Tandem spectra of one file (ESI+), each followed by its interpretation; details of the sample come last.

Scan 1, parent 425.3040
81.070 31 C6H9+
95.086 39 C7H11+
107.086 30 C8H11+
119.086 28 C9H11+
161.133 57 C12H17+
163.148 78 C12H19+
173.133 28 C13H17+
175.148 100 C13H19+
177.164 26
189.164 66 C14H21+
ID: Level 3: related to the [M+H-H2O]+ ion of enoxolone, CC1(C(=O)O)CCC2(C)CCC3(C)C(=CC(=O)C4C5(C)CCC(O)C(C)(C)C5CCC43C)C2C1, with -C2H4 (-28.0313 Da). That gives C28H41O3+. Treat the relationship as a lead only. Observed at 281 s.

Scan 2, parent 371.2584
95.086 25 C7H11+
107.086 30 C8H11+
119.086 24 C9H11+
147.117 21
215.180 77 C16H23+
325.252 100 C23H33O+ (CH2O2 lost)
326.256 27
335.236 23 C24H31O+ (2 H2O lost)
353.247 49 C24H33O2+ (H2O lost)
371.258 43 C24H35O3+ (precursor)
ID: The ion is C24H35O3+. Observed at 281 s.

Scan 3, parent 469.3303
81.070 45 C6H9+
95.086 100 C7H11+
107.086 46 C8H11+
109.101 60 C8H13+
121.101 45
123.117 52 C9H15+
135.117 48 C10H15+
149.133 44 C11H17+
159.117 60 C12H15+
161.133 51 C12H17+
ID: Ion C30H45O4+, likely [M+H]+ of C30H44O4; structure open. Likely class: Prenol lipids. Observed at 281 s.
Structure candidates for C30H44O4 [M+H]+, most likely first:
  CC1(C(=O)O)CCC2(C)CCC3(C)C(=C2C1)CC(=O)C1C2(C)CCC(=O)C(C)(C)C2CCC13C, p=8%
  CC1(C)CCC23CCC4(C)C(CCC5C6(C)CC(=O)C(=O)C(C)(C)C6CCC54C)C2C1OC3=O, p=3%
  other, p=89%

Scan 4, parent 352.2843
239.138 32
261.132 25
270.137 43
271.205 29 C19H27O+ (C2H11NO2 lost)
279.143 25
281.226 38 C21H29+ (H9NO3 lost)
299.236 100 C21H31O+ (2 H2O + NH3 lost)
300.240 24
317.247 73 C21H33O2+ (H2O + NH3 lost)
352.286 27 C21H38NO3+ (precursor)
ID: Ion C21H38NO3+, likely [M+NH4]+ of C21H34O3; structure open. Likely class: Steroids and steroid derivatives. Observed at 282 s.
Structure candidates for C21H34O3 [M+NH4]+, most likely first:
  CC(=O)C1CCC2C3CC(O)C4CC(O)CCC4(C)C3CCC12C, p=27%
  5alpha-pregnan-3alpha,11beta-diol-20-one, CC(=O)C1CCC2C3CCC4CC(O)CCC4(C)C3C(O)CC12C, p=20%
  3alpha,12alpha-Dihydroxy-5beta-pregnan-20-one, CC(=O)C1CCC2C3CCC4CC(O)CCC4(C)C3CC(O)C12C, p=10%
  CC(=O)C1CCC2C3CCC4CC(O)(O)CCC4(C)C3CCC12C, p=9%
  CC(=O)C1(O)CCC2C3CCC4CC(O)CCC4(C)C3CCC21C, p=7%
  other, p=27%

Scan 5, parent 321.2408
81.070 53 C6H9+
95.049 66 C6H7O+
95.086 54 C7H11+
107.086 100 C8H11+
109.101 80 C8H13+
119.085 46 C9H11+
135.117 100 C10H15+
153.127 45 C10H17O+
175.148 55 C13H19+
303.231 80 C20H31O2+ (H2O lost)
ID: Ion C20H33O3+, likely [M+H]+ of C20H32O3; structure open. Observed at 283 s.

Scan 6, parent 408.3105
145.101 38 C11H13+
149.133 14 C11H17+
309.257 100 C23H33+ (CH9NO4 lost)
310.260 28
337.252 25 C24H33O+ (H9NO3 lost)
355.263 78 C24H35O2+ (2 H2O + NH3 lost)
356.266 23
373.274 72 C24H37O3+ (H2O + NH3 lost)
374.277 22
391.284 18 C24H39O4+ (NH3 lost)
ID: Formula C24H38O4, ion [M+NH4]+. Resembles 12-Ketolithocholic acid (C1(C(C)CCC(=O)O)CCC2C3CCC4CC(O)CCC4(C)C3CC(=O)C12C) but not peak for peak; possibly an isomer. Class: Steroids and steroid derivatives. Observed at 284 s.

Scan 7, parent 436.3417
81.070 47 C6H9+
95.086 70 C7H11+
119.086 49 C9H11+
145.101 75 C11H13+
173.132 53 C13H17+
187.148 46 C14H19+
309.257 100 C23H33+
355.263 75 C24H35O2+ (C2H11NO2 lost)
373.274 99 C24H37O3+ (C2H9NO lost)
436.344 52 C26H46NO4+ (precursor)
ID: The ion is C26H46NO4+. Likely class: Steroids and steroid derivatives. Observed at 284 s.

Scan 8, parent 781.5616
145.101 32 C11H13+
149.132 14 C11H17+
309.257 100 C23H33+
310.260 21
337.252 25 C24H33O+
355.263 79 C24H35O2+
356.267 17
373.274 91 C24H37O3+
374.277 22
391.285 28 C24H39O4+
ID: The ion is C48H77O8+. Likely class: Steroids and steroid derivatives. Observed at 285 s.

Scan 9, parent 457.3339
95.086 100 C7H11+
107.086 56 C8H11+
119.086 54 C9H11+
121.101 55
147.117 62
149.096 54 C10H13O+
161.133 59 C12H17+
163.148 54 C12H19+
187.148 61 C14H19+
189.164 69 C14H21+
ID: The ion is C29H45O4+. Observed at 286 s.

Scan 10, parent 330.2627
67.055 81 C5H7+
81.070 100 C6H9+
93.070 56 C7H9+
95.086 56 C7H11+
97.101 52 C7H13+
109.101 78 C8H13+
125.096 68 C8H13O+
173.117 58 C9H17O3+
189.112 66 C9H17O4+
277.216 96 C18H29O2+ (2 H2O + NH3 lost)
ID: Ion C18H36NO4+, likely [M+NH4]+ of C18H32O4; structure open. Observed at 286 s.

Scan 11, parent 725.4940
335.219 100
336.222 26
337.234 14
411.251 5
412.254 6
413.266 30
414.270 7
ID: Unassigned. Observed at 287 s.

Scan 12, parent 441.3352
81.070 58 C6H9+
95.086 72 C7H11+
107.086 45 C8H11+
109.101 59 C8H13+
121.101 44
123.117 89 C9H15+
133.101 42
147.117 39
149.096 100 C10H13O+
189.127 73 C13H17O+
ID: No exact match. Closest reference: Trametenolic acid, CC(C)=CCCC(C(=O)O)C1CCC2(C)C3=C(CCC12C)C1(C)CCC(O)C(C)(C)C1CC3 ([M+H-H2O]+ 439.3571), shifted by +1.9793 (+O -CH2). Ion formula C29H45O3+. Treat the relationship as a lead only. Observed at 287 s.

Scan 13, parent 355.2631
81.070 18 C6H9+
107.085 17 C8H11+
109.101 19 C8H13+
145.101 44 C11H13+
147.117 19
149.133 21 C11H17+
309.257 70 C23H33+ (CH2O2 lost)
310.260 20
337.253 21 C24H33O+ (H2O lost)
355.263 100 C24H35O2+ (precursor)
ID: The ion is C24H35O2+. Likely class: Steroids and steroid derivatives. Observed at 287 s.

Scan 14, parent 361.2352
69.070 9 C5H9+
81.070 15 C6H9+
93.070 8 C7H9+
95.085 11 C7H11+
109.101 14 C8H13+
121.101 12
133.101 10
173.117 9 C9H17O3+
275.200 18 C18H27O2+ (C2H7NaO2 lost)
361.235 100 C20H34NaO4+ (precursor)
ID: Ion C20H34NaO4+, likely [M+Na]+ of C20H34O4; structure open. Observed at 287 s.

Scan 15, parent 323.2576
69.070 57 C5H9+
81.070 69 C6H9+
95.049 84 C6H7O+
95.086 89 C7H11+
107.086 48 C8H11+
109.101 54 C8H13+
137.096 73 C9H13O+
165.091 74 C10H13O2+
305.247 59 C20H33O2+ (H2O lost)
323.258 100 C20H35O3+ (precursor)
ID: The ion is C20H35O3+. Observed at 287 s.

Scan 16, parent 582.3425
146.060 100 C9H8NO+
147.063 8
162.055 9 C9H8NO2+
174.055 52 C10H8NO2+
175.058 5
190.049 6 C10H8NO3+
192.065 83 C10H10NO3+
193.069 8
208.060 9 C10H10NO4+
355.264 5 C24H35O2+
ID: Ion C34H48NO7+, likely [M+H]+ of C34H47NO7; structure open. Likely class: Steroids and steroid derivatives. Observed at 288 s.
Structure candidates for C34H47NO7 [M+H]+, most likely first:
  CC(CCC(=O)O)C1CCC2C3C(O)CC4CC(OC(=O)CC5C(=O)Nc6ccccc65)CCC4(C)C3CC(O)C12C (in silico), p=17%
  other, p=83%

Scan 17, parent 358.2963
81.070 41 C6H9+
95.086 52 C7H11+
107.085 37 C8H11+
109.101 30 C8H13+
135.117 36 C10H15+
147.117 29
149.133 30 C11H17+
293.211 36
305.247 29 C20H33O2+ (2 H2O + NH3 lost)
323.258 100 C20H35O3+ (H2O + NH3 lost)
ID: Ion C20H40NO4+, likely [M+NH4]+ of C20H36O4; structure open. Observed at 288 s.

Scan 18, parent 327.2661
81.070 50 C6H9+
83.086 45 C6H11+
95.086 56 C7H11+
107.086 44 C8H11+
109.101 41 C8H13+
147.117 65
161.133 64 C12H17+
215.180 53 C16H23+
309.257 70 C23H33+ (H2O lost)
327.268 100 C23H35O+ (precursor)
ID: Tentative composition C23H35O+. Observed at 288 s.

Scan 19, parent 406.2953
145.101 11 C11H13+
147.117 30
307.241 8 C23H31+ (CH9NO4 lost)
325.252 71 C23H33O+ (CH7NO3 lost)
326.256 19
335.237 8 C24H31O+ (H9NO3 lost)
353.248 20 C24H33O2+ (2 H2O + NH3 lost)
371.258 100 C24H35O3+ (H2O + NH3 lost)
372.262 31
389.269 15 C24H37O4+ (NH3 lost)
ID: Ion C24H40NO4+, likely [M+NH4]+ of C24H36O4; structure open. Likely class: Steroids and steroid derivatives. Observed at 288 s.
Structure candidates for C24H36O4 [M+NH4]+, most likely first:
  3,12-Diketocholanic acid, CC(CCC(=O)O)C1CCC2C3CCC4CC(=O)CCC4(C)C3CC(=O)C12C, p=45%
  3,7-Diketocholanic acid, CC(CCC(=O)O)C1CCC2C3C(=O)CC4CC(=O)CCC4(C)C3CCC12C, p=7%
  other, p=48%

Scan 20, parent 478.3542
81.070 14 C6H9+
95.086 14 C7H11+
109.101 19 C8H13+
133.101 15
143.107 20 C8H15O2+
149.096 18 C10H13O+
151.075 65 C9H11O2+
191.107 100 C12H15O2+
192.110 14
205.122 18 C13H17O2+
ID: Ion C28H48NO5+, likely [M+NH4]+ of C28H44O5; structure open. Likely class: Prenol lipids. Observed at 289 s.

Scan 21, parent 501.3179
95.086 83 C7H11+
119.086 80 C9H11+
145.101 81 C11H13+
159.117 84 C12H15+
175.148 100 C13H19+
185.133 90 C14H17+
187.148 85 C14H19+
199.148 76 C15H19+
437.306 74 C29H41O3+ (CH2O2 + H2O lost)
465.300 99 C30H41O4+ (2 H2O lost)
ID: The ion is C30H45O6+. Observed at 292 s.

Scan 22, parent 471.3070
95.086 38 C7H11+
107.086 28 C8H11+
119.086 27 C9H11+
121.101 26
145.101 28 C11H13+
149.133 25 C11H17+
159.117 28 C12H15+
173.133 34 C13H17+
453.297 32 C29H41O4+ (H2O lost)
471.308 100 C29H43O5+ (precursor)
ID: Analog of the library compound (CC1(C(=O)O)CCC2(C)CCC3(C)C(=C2C1)CC(=O)C1C2(C)CCC(=O)C(C)(C)C2CCC13C); mass difference +1.9793, +O -CH2. That gives C29H42O5 ([M+H]+). The formula is firmer than the structure. Observed at 293 s.

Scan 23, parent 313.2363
67.055 75 C5H7+
81.070 91 C6H9+
93.070 45 C7H9+
95.086 81 C7H11+
107.086 38 C8H11+
109.101 70 C8H13+
121.101 80
125.096 54 C8H13O+
135.117 73 C10H15+
277.216 100 C18H29O2+ (2 H2O lost)
ID: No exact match. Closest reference: FA 18:2;O ([M+H]+ 297.2424), shifted by +15.9949 (+O). That gives C18H32O4 ([M+H]+). Suggests an extra oxygen (hydroxylated or oxidized form). The scaffold is a hypothesis. Observed at 294 s.

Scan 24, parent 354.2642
60.045 23 C2H6NO+
81.070 19 C6H9+
95.086 20 C7H11+
107.086 14 C8H11+
109.101 14 C8H13+
121.101 17
135.117 15 C10H15+
294.242 16 C18H32NO2+ (C2H4O2 lost)
312.253 17 C18H34NO3+ (C2H2O lost)
354.264 100 C20H36NO4+ (precursor)
ID: The ion is C20H36NO4+. Observed at 294 s.

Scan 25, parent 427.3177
81.070 62 C6H9+
95.086 100 C7H11+
107.086 62 C8H11+
109.101 47 C8H13+
119.086 54 C9H11+
121.101 53
133.101 97
147.117 47
159.117 59 C12H15+
205.159 50 C14H21O+
ID: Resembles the [M+H-H2O]+ spectrum of Asiatic Acid (CC1CCC2(C(=O)O)CCC3(C)C(=CCC4C5(C)CC(O)C(O)C(C)(CO)C5CCC43C)C2C1C, m/z 471.3469); the precursor differs by -C2H4O. That gives C28H43O3+. The link is tentative. Observed at 294 s.

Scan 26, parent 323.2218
69.070 4
81.070 4 C6H9+
95.086 6 C7H11+
123.044 100 C7H7O2+
124.047 7
149.060 4
163.076 6 C10H11O2+
277.216 4 C18H29O2+ (CH2O2 lost)
305.211 44 C19H29O3+ (H2O lost)
306.214 11
ID: The ion is C19H31O4+. Observed at 295 s.

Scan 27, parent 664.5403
67.055 13 C5H7+
81.070 27 C6H9+
95.086 27 C7H11+
109.101 21 C8H13+
121.101 12
123.117 13 C9H15+
261.221 25 C18H29O+
279.232 100 C18H31O2+
280.235 18
297.242 61 C18H33O3+
ID: Ion C36H74NO9+, likely [M+NH4]+ of C36H70O9; structure open. Likely class: Fatty Acyls. Observed at 295 s.

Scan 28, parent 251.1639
57.070 16 C4H9+
81.070 15 C6H9+
95.086 10 C7H11+
104.107 12
177.091 8 C11H13O2+ (C4H10O lost)
179.107 27 C11H15O2+ (C4H8O lost)
191.107 100 C12H15O2+ (C3H8O lost)
192.110 15
233.154 44 C15H21O2+ (H2O lost)
251.163 50 C15H23O3+ (precursor)
ID: The ion is C15H23O3+. Observed at 296 s.

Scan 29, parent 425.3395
81.070 59 C6H9+
95.086 100 C7H11+
107.086 64 C8H11+
109.101 65 C8H13+
121.101 75
133.101 71
147.117 55
159.117 63 C12H15+
177.164 60 C13H21+
189.164 60 C14H21+
ID: The ion is C29H45O2+. Observed at 297 s.

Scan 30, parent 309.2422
67.055 37 C5H7+
81.070 50 C6H9+
93.070 40 C7H9+
95.086 42 C7H11+
107.086 34 C8H11+
121.101 89
135.117 74 C10H15+
151.112 27 C10H15O+
277.216 100 C18H29O2+ (CH4O lost)
309.242 36 C19H33O3+ (precursor)
ID: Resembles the [M+H-H2O]+ spectrum of FA 18:1;O methyl ester (m/z 295.2632); the precursor differs by +O -H2. That gives C19H33O3+. Probably CH2 oxidized to a carbonyl; the site is not known. The link is tentative. Observed at 298 s.

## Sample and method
Organism: Mus musculus
Mass spectrometer: Q Exactive
Preparation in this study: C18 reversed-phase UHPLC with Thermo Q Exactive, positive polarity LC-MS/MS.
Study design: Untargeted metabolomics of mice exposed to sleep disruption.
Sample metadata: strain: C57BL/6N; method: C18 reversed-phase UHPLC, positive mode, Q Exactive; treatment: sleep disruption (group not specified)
Data set: ONR MouseStudy
Keywords: Sleep disruption
